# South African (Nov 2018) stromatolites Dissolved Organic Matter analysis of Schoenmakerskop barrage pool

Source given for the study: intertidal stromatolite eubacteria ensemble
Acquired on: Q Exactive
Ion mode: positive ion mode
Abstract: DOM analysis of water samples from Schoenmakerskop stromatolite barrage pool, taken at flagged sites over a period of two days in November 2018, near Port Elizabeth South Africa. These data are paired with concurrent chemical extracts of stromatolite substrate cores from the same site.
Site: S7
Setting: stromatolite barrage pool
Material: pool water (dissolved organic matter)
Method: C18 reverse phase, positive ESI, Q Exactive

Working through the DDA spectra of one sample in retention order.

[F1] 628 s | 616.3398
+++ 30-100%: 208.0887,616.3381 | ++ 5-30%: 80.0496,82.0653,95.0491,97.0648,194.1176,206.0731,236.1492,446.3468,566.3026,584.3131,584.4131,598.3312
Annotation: Best formula C34H50NO7P as [M+H]+; not identified further.
Assigned peaks: 80.0496: C5H6N+ | 82.0653: C5H8N+ | 95.0491: C6H7O+ | 97.0648: C6H9O+ | 194.1176: C11H16NO2+ | 566.3026: C33H45NO5P+ (loss of CH6O2) | 584.3131: C33H47NO6P+ (loss of CH4O) | 598.3312: C34H49NO6P+ (loss of H2O) | 616.3381: C34H51NO7P+ (precursor)

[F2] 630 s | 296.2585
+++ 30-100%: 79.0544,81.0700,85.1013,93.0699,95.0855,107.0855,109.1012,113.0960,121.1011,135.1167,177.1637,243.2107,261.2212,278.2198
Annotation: The ion is C18H34NO2+.
Assigned peaks: 79.0544: C6H7+ | 81.0700: C6H9+ | 85.1013: C6H13+ | 93.0699: C7H9+ | 95.0855: C7H11+ | 107.0855: C8H11+ | 109.1012: C8H13+ | 113.0960: C7H13O+ | 135.1167: C10H15+ | 177.1637: C13H21+ | 243.2107: C18H27+ (loss of 2 H2O + NH3) | 261.2212: C18H29O+ (loss of H2O + NH3)

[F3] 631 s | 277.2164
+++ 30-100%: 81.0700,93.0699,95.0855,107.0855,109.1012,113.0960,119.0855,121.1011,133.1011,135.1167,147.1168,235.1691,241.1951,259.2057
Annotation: The ion is C18H29O2+.
Assigned peaks: 81.0700: C6H9+ | 93.0699: C7H9+ | 95.0855: C7H11+ | 107.0855: C8H11+ | 109.1012: C8H13+ | 113.0960: C7H13O+ | 119.0855: C9H11+ | 135.1167: C10H15+ | 147.1168: C11H15+ | 235.1691: C15H23O2+ (loss of C3H6) | 241.1951: C18H25+ (loss of 2 H2O) | 259.2057: C18H27O+ (loss of H2O)

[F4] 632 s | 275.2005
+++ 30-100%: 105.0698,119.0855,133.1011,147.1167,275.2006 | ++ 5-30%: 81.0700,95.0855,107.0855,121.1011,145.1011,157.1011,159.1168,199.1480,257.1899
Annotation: The ion is C18H27O2+. Likely class: Fatty Acyls.
Assigned peaks: 81.0700: C6H9+ | 95.0855: C7H11+ | 105.0698: C8H9+ | 107.0855: C8H11+ | 119.0855: C9H11+ | 145.1011: C11H13+ | 147.1167: C11H15+ | 157.1011: C12H13+ | 159.1168: C12H15+ | 199.1480: C15H19+ (loss of C3H8O2) | 257.1899: C18H25O+ (loss of H2O) | 275.2006: C18H27O2+ (precursor)

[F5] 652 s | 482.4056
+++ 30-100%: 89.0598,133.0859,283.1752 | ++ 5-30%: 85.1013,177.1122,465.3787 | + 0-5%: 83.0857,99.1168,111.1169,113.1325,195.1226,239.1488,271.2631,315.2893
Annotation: C25H56NO7+; most likely C25H52O7 as [M+NH4]+. No structure assigned. Likely class: Organooxygen compounds.
Assigned peaks: 85.1013: C6H13+ | 239.1488: C10H23O6+ | 283.1752: C12H27O7+ | 465.3787: C25H53O7+ (loss of NH3)
Structure candidates for C25H52O7 [M+NH4]+, most likely first: CCCCCCCCCCCCCOCCOCCOCCOCCOCCOCCO 30% | CC(C)CCCCCCCCCCOCCOCCOCCOCCOCCOCCO 9% | not listed 61%

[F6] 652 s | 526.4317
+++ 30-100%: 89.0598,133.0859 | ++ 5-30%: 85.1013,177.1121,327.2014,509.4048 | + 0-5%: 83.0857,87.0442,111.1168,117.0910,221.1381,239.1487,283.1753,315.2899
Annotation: C27H60NO8+; most likely C27H56O8 as [M+NH4]+. No structure assigned. Likely class: Organooxygen compounds.
Assigned peaks: 85.1013: C6H13+ | 111.1168: C8H15+ | 327.2014: C14H31O8+ | 509.4048: C27H57O8+ (loss of NH3)
Structure candidates for C27H56O8 [M+NH4]+, most likely first: CCCCCCCCCCCCCOCCOCCOCCOCCOCCOCCOCCO 19% | CCCCCCCCCCCC(C)OCCOCCOCCOCCOCCOCCOCCO (in silico) 10% | not listed 71%

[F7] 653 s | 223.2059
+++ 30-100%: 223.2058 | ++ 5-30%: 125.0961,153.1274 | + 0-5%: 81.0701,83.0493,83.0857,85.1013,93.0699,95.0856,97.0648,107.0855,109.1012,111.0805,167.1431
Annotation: C15H27O+; most likely C15H26O as [M+H]+. No structure assigned.
Assigned peaks: 81.0701: C6H9+ | 83.0493: C5H7O+ | 83.0857: C6H11+ | 85.1013: C6H13+ | 93.0699: C7H9+ | 95.0856: C7H11+ | 97.0648: C6H9O+ | 107.0855: C8H11+ | 109.1012: C8H13+ | 111.0805: C7H11O+ | 125.0961: C8H13O+ (loss of C7H14) | 153.1274: C10H17O+ (loss of C5H10) | 167.1431: C11H19O+ (loss of C4H8) | 223.2058: C15H27O+ (precursor)
Structure candidates for C15H26O [M+H]+, most likely first: 3-heptyl-5,5-dimethylcyclohex-2-en-1-one, CCCCCCCC1=CC(=O)CC(C)(C)C1 43% | not listed 57%

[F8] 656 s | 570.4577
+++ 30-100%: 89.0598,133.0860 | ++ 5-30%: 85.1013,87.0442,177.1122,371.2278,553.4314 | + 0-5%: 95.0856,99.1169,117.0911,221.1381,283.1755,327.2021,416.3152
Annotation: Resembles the [M+NH4]+ spectrum of Polidocanol (CCCCCCCCCCCCOCCOCCOCCOCCOCCOCCOCCOCCOCCO, m/z 600.4681); the precursor differs by -CH2O. That gives C29H60O9 ([M+NH4]+). The link is tentative.
Assigned peaks: 85.1013: C6H13+ | 87.0442: C4H7O2+ | 89.0598: C4H9O2+ | 99.1169: C7H15+ | 117.0911: C6H13O2+ | 177.1122: C8H17O4+ | 221.1381: C10H21O5+ | 283.1755: C12H27O7+ | 327.2021: C14H31O8+ | 371.2278: C16H35O9+ | 553.4314: C29H61O9+ (loss of NH3)

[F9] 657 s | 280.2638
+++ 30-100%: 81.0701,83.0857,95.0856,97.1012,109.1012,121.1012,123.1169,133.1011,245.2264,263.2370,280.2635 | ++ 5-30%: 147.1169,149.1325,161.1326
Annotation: The ion is C18H34NO+. Likely class: Fatty Acyls.
Assigned peaks: 81.0701: C6H9+ | 83.0857: C6H11+ | 95.0856: C7H11+ | 97.1012: C7H13+ | 109.1012: C8H13+ | 123.1169: C9H15+ | 147.1169: C11H15+ | 149.1325: C11H17+ | 245.2264: C18H29+ (loss of H2O + NH3) | 263.2370: C18H31O+ (loss of NH3) | 280.2635: C18H34NO+ (precursor)

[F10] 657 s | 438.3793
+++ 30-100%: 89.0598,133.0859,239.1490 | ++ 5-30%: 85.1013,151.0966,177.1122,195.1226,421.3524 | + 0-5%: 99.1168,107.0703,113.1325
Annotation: C23H52NO6+; most likely C23H48O6 as [M+NH4]+. No structure assigned. Likely class: Organooxygen compounds.
Assigned peaks: 85.1013: C6H13+ | 151.0966: C6H15O4+ | 195.1226: C8H19O5+ | 239.1490: C10H23O6+ | 421.3524: C23H49O6+ (loss of NH3)
Structure candidates for C23H48O6 [M+NH4]+, most likely first: 2-[2-[2-[2-(2-tridecoxyethoxy)ethoxy]ethoxy]ethoxy]ethanol, CCCCCCCCCCCCCOCCOCCOCCOCCOCCO 30% | not listed 70%

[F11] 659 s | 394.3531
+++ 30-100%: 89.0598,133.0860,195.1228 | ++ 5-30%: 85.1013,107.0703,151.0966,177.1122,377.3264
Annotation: C21H48NO5+; most likely C21H44O5 as [M+NH4]+. No structure assigned. Likely class: Organooxygen compounds.
Assigned peaks: 85.1013: C6H13+ | 107.0703: C4H11O3+ | 151.0966: C6H15O4+ | 195.1228: C8H19O5+ | 377.3264: C21H45O5+ (loss of NH3)
Structure candidates for C21H44O5 [M+NH4]+, most likely first: 2-[2-[2-(2-tridecoxyethoxy)ethoxy]ethoxy]ethanol, CCCCCCCCCCCCCOCCOCCOCCOCCO 13% | 2-[2-[2-(2-tridecan-7-yloxyethoxy)ethoxy]ethoxy]ethanol, CCCCCCC(CCCCCC)OCCOCCOCCOCCO 6% | CCCCCCCCCCCC(C)OCCOCCOCCOCCO (in silico) 4% | not listed 77%

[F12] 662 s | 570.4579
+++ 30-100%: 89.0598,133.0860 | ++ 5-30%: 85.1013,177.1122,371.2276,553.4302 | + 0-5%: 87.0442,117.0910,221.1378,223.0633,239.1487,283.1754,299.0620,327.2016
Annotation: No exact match. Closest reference: Polidocanol, CCCCCCCCCCCCOCCOCCOCCOCCOCCOCCOCCOCCOCCO ([M+NH4]+ 600.4681), shifted by -30.0106 (-CH2O). Likely C29H60O9, observed as [M+NH4]+. The formula is firmer than the structure.
Assigned peaks: 85.1013: C6H13+ | 87.0442: C4H7O2+ | 89.0598: C4H9O2+ | 117.0910: C6H13O2+ | 177.1122: C8H17O4+ | 221.1378: C10H21O5+ | 239.1487: C10H23O6+ | 283.1754: C12H27O7+ | 327.2016: C14H31O8+ | 371.2276: C16H35O9+ | 553.4302: C29H61O9+ (loss of NH3)

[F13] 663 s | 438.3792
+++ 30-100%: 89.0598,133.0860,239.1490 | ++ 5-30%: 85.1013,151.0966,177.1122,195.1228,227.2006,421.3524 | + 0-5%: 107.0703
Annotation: C23H52NO6+; most likely C23H48O6 as [M+NH4]+. No structure assigned. Likely class: Organooxygen compounds.
Assigned peaks: 85.1013: C6H13+ | 151.0966: C6H15O4+ | 195.1228: C8H19O5+ | 227.2006: C14H27O2+ | 239.1490: C10H23O6+ | 421.3524: C23H49O6+ (loss of NH3)
Structure candidates for C23H48O6 [M+NH4]+, most likely first: 2-[2-[2-[2-(2-tridecoxyethoxy)ethoxy]ethoxy]ethoxy]ethanol, CCCCCCCCCCCCCOCCOCCOCCOCCOCCO 22% | CCCCCCCCCCCC(C)OCCOCCOCCOCCOCCO (in silico) 5% | not listed 73%

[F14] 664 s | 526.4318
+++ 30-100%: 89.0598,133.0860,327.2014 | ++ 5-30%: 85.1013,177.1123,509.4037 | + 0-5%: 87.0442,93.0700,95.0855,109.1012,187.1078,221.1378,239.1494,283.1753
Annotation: C27H60NO8+; most likely C27H56O8 as [M+NH4]+. No structure assigned. Likely class: Organooxygen compounds.
Assigned peaks: 85.1013: C6H13+ | 239.1494: C10H23O6+ | 327.2014: C14H31O8+ | 509.4037: C27H57O8+ (loss of NH3)
Structure candidates for C27H56O8 [M+NH4]+, most likely first: CCCCCCCCCCCCCOCCOCCOCCOCCOCCOCCOCCO 19% | CCCCCCCCCCCC(C)OCCOCCOCCOCCOCCOCCOCCO (in silico) 10% | not listed 71%

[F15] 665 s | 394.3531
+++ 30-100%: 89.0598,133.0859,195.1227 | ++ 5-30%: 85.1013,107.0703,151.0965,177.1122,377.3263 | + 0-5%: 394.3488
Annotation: C21H48NO5+; most likely C21H44O5 as [M+NH4]+. No structure assigned. Likely class: Organooxygen compounds.
Assigned peaks: 85.1013: C6H13+ | 107.0703: C4H11O3+ | 151.0965: C6H15O4+ | 195.1227: C8H19O5+ | 377.3263: C21H45O5+ (loss of NH3) | 394.3488: C21H48NO5+ (precursor)
Structure candidates for C21H44O5 [M+NH4]+, most likely first: 2-[2-[2-(2-tridecoxyethoxy)ethoxy]ethoxy]ethanol, CCCCCCCCCCCCCOCCOCCOCCOCCO 13% | 2-[2-[2-(2-tridecan-7-yloxyethoxy)ethoxy]ethoxy]ethanol, CCCCCCC(CCCCCC)OCCOCCOCCOCCO 6% | CCCCCCCCCCCC(C)OCCOCCOCCOCCO (in silico) 4% | not listed 77%

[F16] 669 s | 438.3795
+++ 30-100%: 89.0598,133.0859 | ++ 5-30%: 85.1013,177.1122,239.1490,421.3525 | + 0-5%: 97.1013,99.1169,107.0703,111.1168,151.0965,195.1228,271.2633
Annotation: C23H52NO6+; most likely C23H48O6 as [M+NH4]+. No structure assigned. Likely class: Organooxygen compounds.
Assigned peaks: 85.1013: C6H13+ | 151.0965: C6H15O4+ | 239.1490: C10H23O6+ | 421.3525: C23H49O6+ (loss of NH3)
Structure candidates for C23H48O6 [M+NH4]+, most likely first: 2-[2-[2-[2-(2-tridecoxyethoxy)ethoxy]ethoxy]ethoxy]ethanol, CCCCCCCCCCCCCOCCOCCOCCOCCOCCO 30% | not listed 70%

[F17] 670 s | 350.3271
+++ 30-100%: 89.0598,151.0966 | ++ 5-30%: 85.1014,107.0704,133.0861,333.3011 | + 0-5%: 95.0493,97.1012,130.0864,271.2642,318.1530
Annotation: C19H44NO4+; most likely C19H40O4 as [M+NH4]+. No structure assigned. Likely class: Organooxygen compounds.
Assigned peaks: 85.1014: C6H13+ | 107.0704: C4H11O3+ | 151.0966: C6H15O4+
Structure candidates for C19H40O4 [M+NH4]+, most likely first: 2-[2-(2-tridecoxyethoxy)ethoxy]ethanol, CCCCCCCCCCCCCOCCOCCOCCO 50% | 2-[2-(2-tridecan-2-yloxyethoxy)ethoxy]ethanol, CCCCCCCCCCCC(C)OCCOCCOCCO 9% | not listed 41%

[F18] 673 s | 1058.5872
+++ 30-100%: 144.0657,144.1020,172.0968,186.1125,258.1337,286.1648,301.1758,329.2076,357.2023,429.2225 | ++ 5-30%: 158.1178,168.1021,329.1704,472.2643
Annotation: C49H84N7O18+; most likely C49H80N6O18 as [M+NH4]+. No structure assigned. Likely class: Peptidomimetics.
Assigned peaks: 144.0657: C6H10NO3+ | 144.1020: C7H14NO2+ | 158.1178: C8H16NO2+ | 168.1021: C9H14NO2+ | 172.0968: C8H14NO3+ | 186.1125: C9H16NO3+ | 258.1337: C12H20NO5+ | 286.1648: C14H24NO5+ | 301.1758: C14H25N2O5+ | 329.1704: C15H25N2O6+

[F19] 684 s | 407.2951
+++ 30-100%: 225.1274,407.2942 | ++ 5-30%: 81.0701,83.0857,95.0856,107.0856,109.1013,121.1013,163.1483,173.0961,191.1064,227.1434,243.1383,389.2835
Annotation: The ion is C28H39O2+. Another ion of the same compound would help confirm this.
Assigned peaks: 81.0701: C6H9+ | 83.0857: C6H11+ | 95.0856: C7H11+ | 107.0856: C8H11+ | 109.1013: C8H13+ | 163.1483: C12H19+ | 173.0961: C12H13O+ | 191.1064: C12H15O2+ | 225.1274: C16H17O+ | 227.1434: C16H19O+ | 243.1383: C16H19O2+ | 389.2835: C28H37O+ (loss of H2O) | 407.2942: C28H39O2+ (precursor)

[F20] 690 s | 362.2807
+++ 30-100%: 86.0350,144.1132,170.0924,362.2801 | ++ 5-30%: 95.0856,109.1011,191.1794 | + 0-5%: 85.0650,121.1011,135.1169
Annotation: C21H36N3O2+; most likely C21H35N3O2 as [M+H]+. No structure assigned.
Assigned peaks: 95.0856: C7H11+ | 109.1011: C8H13+ | 135.1169: C10H15+ | 144.1132: C6H14N3O+ | 170.0924: C7H12N3O2+ | 191.1794: C14H23+ | 362.2801: C21H36N3O2+ (precursor)

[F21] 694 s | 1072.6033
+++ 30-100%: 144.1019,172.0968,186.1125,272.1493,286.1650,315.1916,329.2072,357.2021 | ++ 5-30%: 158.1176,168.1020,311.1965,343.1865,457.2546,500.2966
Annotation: C50H86N7O18+; most likely C50H82N6O18 as [M+NH4]+. No structure assigned. Likely class: Peptidomimetics.
Assigned peaks: 144.1019: C7H14NO2+ | 158.1176: C8H16NO2+ | 168.1020: C9H14NO2+ | 172.0968: C8H14NO3+ | 186.1125: C9H16NO3+ | 272.1493: C13H22NO5+ | 286.1650: C14H24NO5+ | 311.1965: C16H27N2O4+ | 315.1916: C15H27N2O5+ | 329.2072: C16H29N2O5+

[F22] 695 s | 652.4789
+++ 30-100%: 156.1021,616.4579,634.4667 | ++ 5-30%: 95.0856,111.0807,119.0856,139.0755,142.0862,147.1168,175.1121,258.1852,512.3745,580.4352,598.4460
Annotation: The ion is C37H66NO8+.
Assigned peaks: 95.0856: C7H11+ | 111.0807: C7H11O+ | 119.0856: C9H11+ | 139.0755: C8H11O2+ | 142.0862: C7H12NO2+ | 147.1168: C11H15+ | 156.1021: C8H14NO2+ | 175.1121: C12H15O+ | 258.1852: C17H24NO+ | 580.4352: C37H58NO4+ (loss of H8O4) | 598.4460: C37H60NO5+ (loss of 3 H2O) | 616.4579: C37H62NO6+ (loss of 2 H2O) | 634.4667: C37H64NO7+ (loss of H2O)

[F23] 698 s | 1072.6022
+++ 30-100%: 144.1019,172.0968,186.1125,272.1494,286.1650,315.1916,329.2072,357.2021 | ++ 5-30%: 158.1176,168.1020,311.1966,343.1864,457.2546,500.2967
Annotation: C50H86N7O18+; most likely C50H82N6O18 as [M+NH4]+. No structure assigned. Likely class: Peptidomimetics.
Assigned peaks: 144.1019: C7H14NO2+ | 158.1176: C8H16NO2+ | 168.1020: C9H14NO2+ | 172.0968: C8H14NO3+ | 186.1125: C9H16NO3+ | 272.1494: C13H22NO5+ | 286.1650: C14H24NO5+ | 311.1966: C16H27N2O4+ | 315.1916: C15H27N2O5+ | 329.2072: C16H29N2O5+ | 343.1864: C16H27N2O6+

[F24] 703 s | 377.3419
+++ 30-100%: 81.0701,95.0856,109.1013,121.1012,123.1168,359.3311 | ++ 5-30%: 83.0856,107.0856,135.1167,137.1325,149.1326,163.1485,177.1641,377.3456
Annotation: The ion is C25H45O2+.
Assigned peaks: 81.0701: C6H9+ | 83.0856: C6H11+ | 95.0856: C7H11+ | 107.0856: C8H11+ | 109.1013: C8H13+ | 123.1168: C9H15+ | 135.1167: C10H15+ | 137.1325: C10H17+ | 149.1326: C11H17+ | 163.1485: C12H19+ | 177.1641: C13H21+ | 359.3311: C25H43O+ (loss of H2O) | 377.3456: C25H45O2+ (precursor)

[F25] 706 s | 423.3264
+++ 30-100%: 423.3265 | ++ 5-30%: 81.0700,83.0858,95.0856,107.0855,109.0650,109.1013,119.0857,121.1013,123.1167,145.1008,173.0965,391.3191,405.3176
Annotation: The ion is C29H43O2+.
Assigned peaks: 81.0700: C6H9+ | 83.0858: C6H11+ | 95.0856: C7H11+ | 107.0855: C8H11+ | 109.0650: C7H9O+ | 109.1013: C8H13+ | 119.0857: C9H11+ | 123.1167: C9H15+ | 145.1008: C11H13+ | 173.0965: C12H13O+ | 423.3265: C29H43O2+ (precursor)

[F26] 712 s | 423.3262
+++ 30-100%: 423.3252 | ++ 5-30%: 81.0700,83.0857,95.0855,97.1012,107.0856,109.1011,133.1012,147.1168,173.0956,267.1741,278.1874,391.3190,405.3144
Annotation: The ion is C29H43O2+.
Assigned peaks: 81.0700: C6H9+ | 83.0857: C6H11+ | 95.0855: C7H11+ | 97.1012: C7H13+ | 107.0856: C8H11+ | 109.1011: C8H13+ | 147.1168: C11H15+ | 173.0956: C12H13O+ | 267.1741: C19H23O+ | 405.3144: C29H41O+ (loss of H2O) | 423.3252: C29H43O2+ (precursor)

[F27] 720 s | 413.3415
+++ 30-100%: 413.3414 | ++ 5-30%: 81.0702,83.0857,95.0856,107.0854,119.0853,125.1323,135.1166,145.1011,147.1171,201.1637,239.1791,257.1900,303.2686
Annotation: The ion is C28H45O2+.
Assigned peaks: 81.0702: C6H9+ | 83.0857: C6H11+ | 95.0856: C7H11+ | 107.0854: C8H11+ | 119.0853: C9H11+ | 125.1323: C9H17+ | 135.1166: C10H15+ | 145.1011: C11H13+ | 147.1171: C11H15+ | 201.1637: C15H21+ | 239.1791: C18H23+ | 257.1900: C18H25O+ | 303.2686: C21H35O+ | 413.3414: C28H45O2+ (precursor)

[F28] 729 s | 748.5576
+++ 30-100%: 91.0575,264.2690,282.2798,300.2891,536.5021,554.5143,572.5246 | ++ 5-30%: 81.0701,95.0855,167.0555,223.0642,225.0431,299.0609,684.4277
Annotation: C40H78NO11+; most likely C40H77NO11 as [M+H]+. No structure assigned.
Assigned peaks: 81.0701: C6H9+ | 95.0855: C7H11+ | 167.0555: C5H11O6+ | 264.2690: C18H34N+ | 282.2798: C18H36NO+ | 299.0609: C9H15O11+ | 300.2891: C18H38NO2+ | 536.5021: C34H66NO3+ | 554.5143: C34H68NO4+ | 572.5246: C34H70NO5+
Structure candidates for C40H77NO11 [M+H]+, most likely first: CCCCCCCCCCCCCCC(O)C(=O)NC(COC1OC(C(=O)O)C(O)C(O)C1O)C(O)C(O)CCCCCCCCCCCCCC (in silico) 15% | CCCCCCCCCCCCCCC(O)C(=O)NC(COC1OC(C(=O)O)C(O)C(O)C1O)C(O)C(O)CCCCCCCCCCCC(C)C (in silico) 4% | not listed 81%

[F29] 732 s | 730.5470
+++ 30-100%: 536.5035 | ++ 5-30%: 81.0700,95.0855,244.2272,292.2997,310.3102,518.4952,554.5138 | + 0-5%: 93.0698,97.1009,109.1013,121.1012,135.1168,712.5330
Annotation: C40H76NO10+; most likely C40H75NO10 as [M+H]+. No structure assigned. Likely class: Sphingolipids.
Assigned peaks: 81.0700: C6H9+ | 95.0855: C7H11+ | 109.1013: C8H13+ | 244.2272: C14H30NO2+ | 292.2997: C20H38N+ | 310.3102: C20H40NO+ | 536.5035: C34H66NO3+ | 554.5138: C34H68NO4+
Structure candidates for C40H75NO10 [M+H]+, most likely first: CCCCCCC=CCCCCCCCCCC(O)C(COC1OC(C(=O)O)C(O)C(O)C1O)NC(=O)C(O)CCCCCCCCCCCC 45% | not listed 55%

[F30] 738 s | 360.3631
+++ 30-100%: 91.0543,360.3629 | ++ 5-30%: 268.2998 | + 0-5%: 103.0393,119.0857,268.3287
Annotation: Cetalkonium, CCCCCCCCCCCCCCCC[N+](C)(C)Cc1ccccc1 or a close isomer (C25H46N, [M]+). Likely class: Benzene and substituted derivatives.
Assigned peaks: 91.0543: C7H7+ | 119.0857: C9H11+ | 268.2998: C18H38N+ (loss of C7H8) | 360.3629: C25H46N+ (precursor)
Structure candidates for C25H46N [M]+, most likely first: Cetalkonium, CCCCCCCCCCCCCCCC[N+](C)(C)Cc1ccccc1 97% | not listed 3%

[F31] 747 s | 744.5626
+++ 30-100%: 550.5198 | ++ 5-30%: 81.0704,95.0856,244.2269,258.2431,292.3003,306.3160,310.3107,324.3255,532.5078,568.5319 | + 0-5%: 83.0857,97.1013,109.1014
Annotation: C41H78NO10+; most likely C41H77NO10 as [M+H]+. No structure assigned. Likely class: Sphingolipids.
Assigned peaks: 81.0704: C6H9+ | 83.0857: C6H11+ | 95.0856: C7H11+ | 97.1013: C7H13+ | 109.1014: C8H13+ | 244.2269: C14H30NO2+ | 258.2431: C15H32NO2+ | 292.3003: C20H38N+ | 306.3160: C21H40N+ | 310.3107: C20H40NO+ | 324.3255: C21H42NO+ | 532.5078: C35H66NO2+ | 550.5198: C35H68NO3+
Structure candidates for C41H77NO10 [M+H]+, most likely first: CCCCCCCCCCCCC(O)C(=O)NC(COC1OC(C(=O)O)C(O)C(O)C1O)C(O)CCCCCCCCCC1CC1CCCCCC 50% | not listed 50%

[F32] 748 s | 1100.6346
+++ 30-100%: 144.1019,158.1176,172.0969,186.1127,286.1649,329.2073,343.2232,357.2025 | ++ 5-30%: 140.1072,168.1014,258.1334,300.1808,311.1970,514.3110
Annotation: C52H90N7O18+; most likely C52H86N6O18 as [M+NH4]+. No structure assigned. Likely class: Peptidomimetics.
Assigned peaks: 140.1072: C8H14NO+ | 144.1019: C7H14NO2+ | 158.1176: C8H16NO2+ | 168.1014: C9H14NO2+ | 172.0969: C8H14NO3+ | 186.1127: C9H16NO3+ | 258.1334: C12H20NO5+ | 286.1649: C14H24NO5+

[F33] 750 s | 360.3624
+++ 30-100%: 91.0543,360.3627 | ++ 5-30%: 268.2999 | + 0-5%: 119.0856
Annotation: Cetalkonium, CCCCCCCCCCCCCCCC[N+](C)(C)Cc1ccccc1 or a close isomer (C25H46N, [M]+). Likely class: Benzene and substituted derivatives.
Assigned peaks: 91.0543: C7H7+ | 119.0856: C9H11+ | 268.2999: C18H38N+ (loss of C7H8) | 360.3627: C25H46N+ (precursor)
Structure candidates for C25H46N [M]+, most likely first: Cetalkonium, CCCCCCCCCCCCCCCC[N+](C)(C)Cc1ccccc1 97% | not listed 3%
